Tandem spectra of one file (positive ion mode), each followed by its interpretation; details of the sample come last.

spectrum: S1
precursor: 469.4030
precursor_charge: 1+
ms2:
  95.087: 15  # C7H11+
  109.101: 26  # C8H13+
  149.132: 16  # C11H17+
  163.147: 16  # C12H19+
  191.179: 100  # C14H23+
  192.182: 16
  205.194: 36  # C15H25+
  219.210: 68  # C16H27+
  409.382: 38  # C30H49+
  469.403: 32  # C32H53O2+ precursor
Assignment: The ion is C32H53O2+. Class: Prenol lipids. (p = 0.99). RT = 1107 s

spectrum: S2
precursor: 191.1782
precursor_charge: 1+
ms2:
  83.088: 2
  93.074: 2
  95.085: 7  # C7H11+
  107.085: 8  # C8H11+
  109.101: 22  # C8H13+
  121.101: 13  # C9H13+
  122.104: 2
  135.116: 18  # C10H15+
  149.132: 6  # C11H17+
  191.178: 100  # C14H23+ precursor
Assignment: The ion is C14H23+. (p = 1.00). RT = 1091 s

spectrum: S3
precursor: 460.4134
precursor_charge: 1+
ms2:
  93.070: 8  # C7H9+
  97.102: 7  # C7H13+
  121.101: 44  # C9H13+
  149.096: 24  # C10H13O+
  167.106: 54  # C10H15O2+
  301.288: 13  # C22H37+
  383.366: 100  # C28H47+
  384.370: 33
  445.403: 30
  446.407: 6
Assignment: Ion C30H54NO2+, likely [M+NH4]+ of C30H50O2; structure open. (p = 0.97). RT = 1129 s.
Ranked candidates for C30H50O2 [M+NH4]+: Campesteryl acetate, CC(=O)OC1CCC2(C)C(=CCC3C2CCC2(C)C(C(C)CCC(C)C(C)C)CCC32)C1 0.19; none of these 0.81

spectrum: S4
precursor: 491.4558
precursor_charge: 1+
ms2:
  109.103: 11  # C8H13+
  123.081: 7  # C8H11O+
  137.095: 21  # C9H13O+
  141.092: 27  # C8H13O2+
  155.106: 100  # C9H15O2+
  412.402: 6
  433.403: 45  # C29H53O2+
  434.405: 8
  475.402: 18
  476.400: 9
Assignment: Formula C31H58N2O2 ([M+H]+), rings plus double bonds: 4. No structure assigned. RT = 1144 s

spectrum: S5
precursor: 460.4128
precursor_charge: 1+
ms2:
  97.103: 6  # C7H13+
  121.101: 8  # C9H13+
  141.091: 7  # C8H13O2+
  151.112: 7  # C10H15O+
  169.122: 9  # C10H17O2+
  287.270: 12  # C21H35+
  301.288: 18  # C22H37+
  383.366: 100  # C28H47+
  384.369: 30
  445.404: 6
Assignment: Ion C30H54NO2+, likely [M+NH4]+ of C30H50O2; structure open. (p = 0.96). RT = 1121 s.
Ranked candidates for C30H50O2 [M+NH4]+: Campesteryl acetate, CC(=O)OC1CCC2(C)C(=CCC3C2CCC2(C)C(C(C)CCC(C)C(C)C)CCC32)C1 0.19; none of these 0.81

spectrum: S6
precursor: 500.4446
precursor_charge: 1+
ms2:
  109.102: 15  # C8H13+
  149.132: 15  # C11H17+
  163.147: 15  # C12H19+
  177.163: 15  # C13H21+
  191.178: 17  # C14H23+
  203.178: 28  # C15H23+
  205.194: 13  # C15H25+
  219.210: 20  # C16H27+
  423.398: 100  # C31H51+
  424.402: 33
Assignment: Ion C33H58NO2+, likely [M+NH4]+ of C33H54O2; structure open. (p = 0.96). RT = 1139 s

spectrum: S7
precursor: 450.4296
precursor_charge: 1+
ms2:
  95.087: 13  # C7H11+
  109.101: 11  # C8H13+
  123.080: 17  # C8H11O+
  137.096: 18  # C9H13O+
  141.091: 97  # C8H13O2+
  142.094: 9
  155.107: 100  # C9H15O2+
  156.110: 11
  433.403: 35  # C29H53O2+
  434.407: 11
Assignment: Level 4: C29H56NO2+. RT = 1145 s

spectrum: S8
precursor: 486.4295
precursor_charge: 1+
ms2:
  109.101: 12  # C8H13+
  149.132: 13  # C11H17+
  191.178: 46  # C14H23+
  203.178: 11  # C15H23+
  205.193: 20  # C15H25+
  217.194: 13  # C16H25+
  219.209: 12  # C16H27+
  409.382: 100  # C30H49+
  410.385: 36
  469.404: 17  # C32H53O2+
Assignment: Ion C32H56NO2+, likely [M+NH4]+ of C32H52O2; structure open. Class: Prenol lipids. (p = 0.93). RT = 1087 s.
Ranked candidates for C32H52O2 [M+NH4]+: lupeol acetate, C=C(C)C1CCC2(C)CCC3(C)C(CCC4C5(C)CCC(OC(C)=O)C(C)(C)C5CCC43C)C12 0.19; taraxasterol acetate, C=C1CCC2(C)CCC3(C)C(CCC4C5(C)CCC(OC(C)=O)C(C)(C)C5CCC43C)C2C1C 0.12; Germanicol acetate, CC(=O)OC1CCC2(C)C(CCC3(C)C2CCC2C4=CC(C)(C)CCC4(C)CCC23C)C1(C)C 0.09; none of these 0.60

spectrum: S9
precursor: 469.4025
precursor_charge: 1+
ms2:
  149.131: 27  # C11H17+
  163.147: 23  # C12H19+
  191.178: 91  # C14H23+
  203.178: 23  # C15H23+
  205.194: 27  # C15H25+
  217.194: 26  # C16H25+
  219.209: 33  # C16H27+
  395.366: 100  # C29H47+
  409.382: 45  # C30H49+
  469.404: 34  # C32H53O2+ precursor
Assignment: The ion is C32H53O2+. Class: Prenol lipids. (p = 0.99). RT = 1084 s

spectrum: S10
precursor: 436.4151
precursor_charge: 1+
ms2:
  83.087: 2
  95.087: 11  # C7H11+
  97.102: 3
  111.117: 3
  123.081: 14  # C8H11O+
  125.132: 1
  141.092: 100  # C8H13O2+
  142.094: 9
  419.389: 25  # C28H51O2+
  420.391: 6
Assignment: The ion is C28H54NO2+. (p = 0.96). RT = 1114 s

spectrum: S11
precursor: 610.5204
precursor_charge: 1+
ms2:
  95.087: 11  # C7H11+
  109.102: 15  # C8H13+
  149.132: 35  # C11H17+
  163.148: 12  # C12H19+
  191.179: 79  # C14H23+
  192.181: 13
  205.195: 32  # C15H25+
  217.193: 41  # C16H25+
  409.382: 100  # C30H49+
  410.385: 37
Assignment: Ion C40H68NO3+, likely [M+NH4]+ of C40H64O3; structure open. Class: Prenol lipids. (p = 0.95). RT = 1126 s

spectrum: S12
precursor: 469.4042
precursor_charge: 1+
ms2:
  149.132: 27  # C11H17+
  163.147: 26  # C12H19+
  191.179: 100  # C14H23+
  203.178: 21  # C15H23+
  205.194: 22  # C15H25+
  217.194: 27  # C16H25+
  219.210: 37  # C16H27+
  409.382: 73  # C30H49+
  410.385: 26
  469.404: 59  # C32H53O2+ precursor
Assignment: The ion is C32H53O2+. Class: Prenol lipids. (p = 0.99). RT = 1091 s

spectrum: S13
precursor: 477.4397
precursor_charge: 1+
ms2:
  93.072: 6
  121.101: 32  # C9H13+
  149.096: 26  # C10H13O+
  149.132: 6  # C11H17+
  167.106: 100  # C10H15O2+
  168.111: 7
  195.136: 8  # C12H19O2+
  419.385: 99  # C28H51O2+
  420.391: 17
  459.418: 7
Assignment: The ion is C30H57N2O2+. This ion alone may not settle the call. (p = 0.91). RT = 1133 s

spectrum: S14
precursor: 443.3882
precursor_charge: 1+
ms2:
  95.086: 19  # C7H11+
  107.049: 33  # C7H7O+
  109.102: 13  # C8H13+
  121.101: 68  # C9H13+
  125.059: 11  # C7H9O2+
  149.096: 95  # C10H13O+
  167.106: 100  # C10H15O2+
  168.108: 11
  415.392: 32  # C29H51O+
  443.388: 54  # C30H51O2+ precursor
Assignment: The ion is C30H51O2+. (p = 0.99). RT = 1085 s

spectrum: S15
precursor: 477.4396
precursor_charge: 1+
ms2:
  93.072: 4  # C7H9+
  111.043: 4  # C6H7O2+
  121.101: 37  # C9H13+
  149.095: 17  # C10H13O+
  149.131: 12  # C11H17+
  167.106: 85  # C10H15O2+
  177.128: 6  # C12H17O+
  195.136: 26  # C12H19O2+
  419.387: 100  # C28H51O2+
  420.390: 17
Assignment: The ion is C30H57N2O2+. This ion alone may not settle the call. (p = 0.93). RT = 1131 s

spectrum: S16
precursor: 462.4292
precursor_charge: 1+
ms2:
  93.071: 18  # C7H9+
  107.050: 7  # C7H7O+
  121.101: 41  # C9H13+
  139.075: 19  # C8H11O2+
  149.096: 46  # C10H13O+
  167.106: 100  # C10H15O2+
  168.109: 13
  195.137: 9  # C12H19O2+
  445.404: 63  # C30H53O2+
  446.407: 23
Assignment: Precursor ion composition C30H56NO2+; no structure assigned. RT = 1134 s

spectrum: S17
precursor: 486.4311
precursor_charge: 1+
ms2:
  109.101: 7  # C8H13+
  149.132: 10  # C11H17+
  191.179: 39  # C14H23+
  203.178: 9  # C15H23+
  205.194: 19  # C15H25+
  217.194: 12  # C16H25+
  219.210: 7  # C16H27+
  409.384: 100  # C30H49+
  410.386: 26
  469.403: 10  # C32H53O2+
Assignment: The ion is C32H56NO2+. (p = 0.99). RT = 1091 s

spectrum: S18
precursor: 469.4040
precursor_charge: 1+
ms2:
  149.132: 27  # C11H17+
  163.148: 26  # C12H19+
  191.179: 100  # C14H23+
  203.178: 22  # C15H23+
  205.194: 23  # C15H25+
  217.194: 26  # C16H25+
  219.210: 35  # C16H27+
  409.382: 71  # C30H49+
  410.385: 26
  469.404: 54  # C32H53O2+ precursor
Assignment: The ion is C32H53O2+. (p = 0.99). RT = 1090 s

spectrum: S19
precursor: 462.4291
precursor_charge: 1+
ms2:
  93.071: 16  # C7H9+
  111.044: 11  # C6H7O2+
  121.101: 81  # C9H13+
  149.096: 44  # C10H13O+
  167.106: 100  # C10H15O2+
  168.109: 12
  383.366: 42  # C28H47+
  384.370: 20
  445.404: 67  # C30H53O2+
  446.407: 24
Assignment: Level 4: C30H56NO2+. RT = 1131 s

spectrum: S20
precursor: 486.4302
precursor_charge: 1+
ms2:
  109.102: 6  # C8H13+
  177.163: 12  # C13H21+
  191.179: 19  # C14H23+
  203.179: 12  # C15H23+
  205.194: 11  # C15H25+
  217.194: 7  # C16H25+
  219.210: 11  # C16H27+
  409.384: 100  # C30H49+
  410.386: 28
  469.404: 14  # C32H53O2+
Assignment: The ion is C32H56NO2+. (p = 0.99). RT = 1106 s

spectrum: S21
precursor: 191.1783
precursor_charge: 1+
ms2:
  93.071: 2  # C7H9+
  95.087: 6
  97.102: 2  # C7H13+
  107.086: 5  # C8H11+
  109.101: 22  # C8H13+
  110.103: 2
  121.101: 11  # C9H13+
  135.116: 15  # C10H15+
  149.132: 8  # C11H17+
  191.178: 100  # C14H23+ precursor
Assignment: The ion is C14H23+. (p = 0.90). RT = 1092 s

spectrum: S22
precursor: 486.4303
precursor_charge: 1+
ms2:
  109.102: 8  # C8H13+
  149.132: 13  # C11H17+
  191.179: 41  # C14H23+
  203.178: 10  # C15H23+
  205.194: 21  # C15H25+
  217.194: 14  # C16H25+
  219.209: 9  # C16H27+
  409.384: 100  # C30H49+
  410.386: 28
  469.403: 12  # C32H53O2+
Assignment: Ion C32H56NO2+, likely [M+NH4]+ of C32H52O2; structure open. (p = 0.93). RT = 1090 s.
Ranked candidates for C32H52O2 [M+NH4]+: lupeol acetate, C=C(C)C1CCC2(C)CCC3(C)C(CCC4C5(C)CCC(OC(C)=O)C(C)(C)C5CCC43C)C12 0.19; taraxasterol acetate, C=C1CCC2(C)CCC3(C)C(CCC4C5(C)CCC(OC(C)=O)C(C)(C)C5CCC43C)C2C1C 0.12; Germanicol acetate, CC(=O)OC1CCC2(C)C(CCC3(C)C2CCC2C4=CC(C)(C)CCC4(C)CCC23C)C1(C)C 0.09; none of these 0.60

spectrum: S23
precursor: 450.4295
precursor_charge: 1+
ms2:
  95.087: 14  # C7H11+
  97.102: 4  # C7H13+
  123.080: 18  # C8H11O+
  141.091: 100  # C8H13O2+
  142.094: 10
  155.106: 11  # C9H15O2+
  163.147: 8  # C12H19+
  209.153: 3
  433.403: 24  # C29H53O2+
  434.407: 9
Assignment: Formula only (level 4): ion C29H56NO2+; adduct uncertain. RT = 1147 s

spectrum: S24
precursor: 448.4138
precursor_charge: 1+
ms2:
  93.072: 15
  97.102: 9  # C7H13+
  107.086: 32  # C8H11+
  121.103: 11  # C9H13+
  135.081: 37  # C9H11O+
  139.074: 17  # C8H11O2+
  153.091: 100  # C9H13O2+
  167.106: 28  # C10H15O2+
  431.387: 62  # C29H51O2+
  432.394: 19
Assignment: Best ion formula, uncertain: C29H54NO2+. (p = 0.87). RT = 1104 s

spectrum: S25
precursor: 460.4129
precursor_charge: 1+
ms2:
  97.102: 8  # C7H13+
  121.101: 35  # C9H13+
  141.090: 9  # C8H13O2+
  149.095: 22  # C10H13O+
  167.105: 40  # C10H15O2+
  287.272: 13  # C21H35+
  301.287: 18  # C22H37+
  383.366: 100  # C28H47+
  384.369: 30
  445.403: 26
Assignment: Ion C30H54NO2+, likely [M+NH4]+ of C30H50O2; structure open. (p = 0.97). RT = 1123 s.
Ranked candidates for C30H50O2 [M+NH4]+: Campesteryl acetate, CC(=O)OC1CCC2(C)C(=CCC3C2CCC2(C)C(C(C)CCC(C)C(C)C)CCC32)C1 0.19; none of these 0.81

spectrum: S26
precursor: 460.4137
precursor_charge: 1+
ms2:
  95.086: 11  # C7H11+
  107.049: 20  # C7H7O+
  121.101: 48  # C9H13+
  149.096: 100  # C10H13O+
  150.098: 11
  167.106: 95  # C10H15O2+
  168.108: 10
  415.392: 14  # C29H51O+
  443.388: 40  # C30H51O2+
  444.391: 14
Assignment: Best ion formula, uncertain: C30H54NO2+. (p = 0.79). RT = 1083 s

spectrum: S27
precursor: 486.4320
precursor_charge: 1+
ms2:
  149.132: 7  # C11H17+
  177.163: 11  # C13H21+
  191.179: 18  # C14H23+
  203.179: 17  # C15H23+
  205.194: 11  # C15H25+
  217.194: 9  # C16H25+
  219.210: 8  # C16H27+
  409.384: 100  # C30H49+
  410.386: 27
  469.403: 7  # C32H53O2+
Assignment: Ion C32H56NO2+, likely [M+NH4]+ of C32H52O2; structure open. Class: Prenol lipids. (p = 0.93). RT = 1108 s.
Ranked candidates for C32H52O2 [M+NH4]+: lupeol acetate, C=C(C)C1CCC2(C)CCC3(C)C(CCC4C5(C)CCC(OC(C)=O)C(C)(C)C5CCC43C)C12 0.19; taraxasterol acetate, C=C1CCC2(C)CCC3(C)C(CCC4C5(C)CCC(OC(C)=O)C(C)(C)C5CCC43C)C2C1C 0.12; Germanicol acetate, CC(=O)OC1CCC2(C)C(CCC3(C)C2CCC2C4=CC(C)(C)CCC4(C)CCC23C)C1(C)C 0.09; none of these 0.60

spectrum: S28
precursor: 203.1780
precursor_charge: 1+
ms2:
  95.087: 10  # C7H11+
  109.101: 12  # C8H13+
  119.088: 5
  121.103: 7
  133.102: 34  # C10H13+
  147.117: 49  # C11H15+
  148.122: 6
  161.137: 7
  175.147: 8  # C13H19+
  203.178: 100  # C15H23+ precursor
Assignment: The ion is C15H23+. (p = 1.00). RT = 1112 s

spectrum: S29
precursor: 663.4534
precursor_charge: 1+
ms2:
  439.203: 1  # C26H32O4P+
  495.265: 11  # C30H40O4P+
  496.269: 3
  551.329: 31  # C34H48O4P+
  552.332: 12
  553.333: 2
  607.392: 59  # C38H56O4P+
  608.395: 27
  609.397: 5
  663.455: 100  # C42H64O4P+ precursor
Assignment: Tris(2,4-di-tert-butylphenyl)phosphate, C42H63O4P, [M+H]+, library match (level 2). SMILES CC(C)(C)c1ccc(OP(=O)(Oc2ccc(C(C)(C)C)cc2C(C)(C)C)Oc2ccc(C(C)(C)C)cc2C(C)(C)C)c(C(C)(C)C)c1. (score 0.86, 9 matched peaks). RT = 1120 s

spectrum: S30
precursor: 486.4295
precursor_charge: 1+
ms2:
  109.101: 10  # C8H13+
  149.132: 10  # C11H17+
  191.178: 35  # C14H23+
  203.178: 9  # C15H23+
  205.193: 15  # C15H25+
  217.195: 10  # C16H25+
  219.210: 9  # C16H27+
  409.382: 100  # C30H49+
  410.385: 34
  469.403: 15  # C32H53O2+
Assignment: Ion C32H56NO2+, likely [M+NH4]+ of C32H52O2; structure open. Class: Prenol lipids. (p = 0.93). RT = 1085 s.
Ranked candidates for C32H52O2 [M+NH4]+: lupeol acetate, C=C(C)C1CCC2(C)CCC3(C)C(CCC4C5(C)CCC(OC(C)=O)C(C)(C)C5CCC43C)C12 0.19; taraxasterol acetate, C=C1CCC2(C)CCC3(C)C(CCC4C5(C)CCC(OC(C)=O)C(C)(C)C5CCC43C)C2C1C 0.12; Germanicol acetate, CC(=O)OC1CCC2(C)C(CCC3(C)C2CCC2C4=CC(C)(C)CCC4(C)CCC23C)C1(C)C 0.09; none of these 0.60

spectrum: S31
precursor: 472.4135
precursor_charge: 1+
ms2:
  139.148: 10  # C10H19+
  147.116: 6  # C11H15+
  161.131: 9  # C12H17+
  163.148: 5  # C12H19+
  175.148: 5  # C13H19+
  257.226: 9  # C19H29+
  297.256: 16  # C22H33+
  395.366: 100  # C29H47+
  396.369: 37
  397.373: 7
Assignment: Ion C31H54NO2+, likely [M+NH4]+ of C31H50O2; structure open. (p = 0.96). RT = 1104 s

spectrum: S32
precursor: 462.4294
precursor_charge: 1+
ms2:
  93.071: 14  # C7H9+
  97.102: 10  # C7H13+
  121.101: 67  # C9H13+
  149.096: 51  # C10H13O+
  149.131: 11  # C11H17+
  167.106: 100  # C10H15O2+
  168.109: 13
  195.136: 18  # C12H19O2+
  445.404: 58  # C30H53O2+
  446.405: 21
Assignment: Formula only (level 4): ion C30H56NO2+; adduct uncertain. RT = 1132 s

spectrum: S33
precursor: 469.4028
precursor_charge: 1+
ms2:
  109.102: 20  # C8H13+
  149.132: 28  # C11H17+
  163.147: 25  # C12H19+
  191.178: 100  # C14H23+
  205.195: 22  # C15H25+
  217.194: 25  # C16H25+
  219.209: 37  # C16H27+
  409.382: 68  # C30H49+
  410.384: 24
  469.402: 50  # C32H53O2+ precursor
Assignment: The ion is C32H53O2+. (p = 0.99). RT = 1086 s

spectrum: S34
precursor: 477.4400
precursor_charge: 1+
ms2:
  93.071: 5  # C7H9+
  121.100: 32  # C9H13+
  125.060: 6  # C7H9O2+
  149.096: 16  # C10H13O+
  149.131: 10  # C11H17+
  167.105: 96  # C10H15O2+
  177.128: 5  # C12H17O+
  195.137: 30  # C12H19O2+
  419.385: 100  # C28H51O2+
  420.387: 19
Assignment: The ion is C30H57N2O2+. This ion alone may not settle the call. (p = 0.93). RT = 1125 s

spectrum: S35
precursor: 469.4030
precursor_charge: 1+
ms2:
  95.087: 15  # C7H11+
  109.102: 24  # C8H13+
  149.132: 14  # C11H17+
  163.147: 17  # C12H19+
  191.179: 100  # C14H23+
  192.182: 17
  205.194: 32  # C15H25+
  219.210: 76  # C16H27+
  409.382: 37  # C30H49+
  469.403: 34  # C32H53O2+ precursor
Assignment: The ion is C32H53O2+. (p = 0.99). RT = 1108 s

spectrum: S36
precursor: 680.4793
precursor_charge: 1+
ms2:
  495.266: 1
  551.328: 7  # C34H48O4P+
  552.331: 2
  607.392: 22  # C38H56O4P+
  608.394: 10
  609.397: 2
  663.456: 100  # C42H64O4P+
  664.458: 37
  665.461: 8
Assignment: The ion is C42H67NO4P+. This ion alone may not settle the call. (p = 0.91). RT = 1117 s

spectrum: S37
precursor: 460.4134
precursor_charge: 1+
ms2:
  93.071: 5  # C7H9+
  121.101: 23  # C9H13+
  149.095: 16  # C10H13O+
  149.132: 6  # C11H17+
  167.106: 34  # C10H15O2+
  287.272: 4  # C21H35+
  301.286: 12  # C22H37+
  383.366: 100  # C28H47+
  384.370: 35
  445.402: 24
Assignment: Ion C30H54NO2+, likely [M+NH4]+ of C30H50O2; structure open. Class: Steroids and steroid derivatives. (p = 0.97). RT = 1128 s.
Ranked candidates for C30H50O2 [M+NH4]+: Campesteryl acetate, CC(=O)OC1CCC2(C)C(=CCC3C2CCC2(C)C(C(C)CCC(C)C(C)C)CCC32)C1 0.19; none of these 0.81

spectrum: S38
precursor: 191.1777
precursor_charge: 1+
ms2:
  81.071: 7  # C6H9+
  95.086: 17  # C7H11+
  107.085: 8  # C8H11+
  109.100: 19  # C8H13+
  110.104: 6
  121.101: 13  # C9H13+
  122.104: 6
  135.117: 39  # C10H15+
  136.118: 5
  191.178: 100  # C14H23+ precursor
Assignment: The ion is C14H23+. (p = 1.00). RT = 1110 s

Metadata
Sample origin: Euphorbia milii
MS platform: Maxis II q-TOF
Preparation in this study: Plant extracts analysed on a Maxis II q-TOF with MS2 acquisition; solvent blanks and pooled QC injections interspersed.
Sample metadata: material: stem
Dataset: Various plant parts
Keywords: Euphorbia, LC-MS
Repository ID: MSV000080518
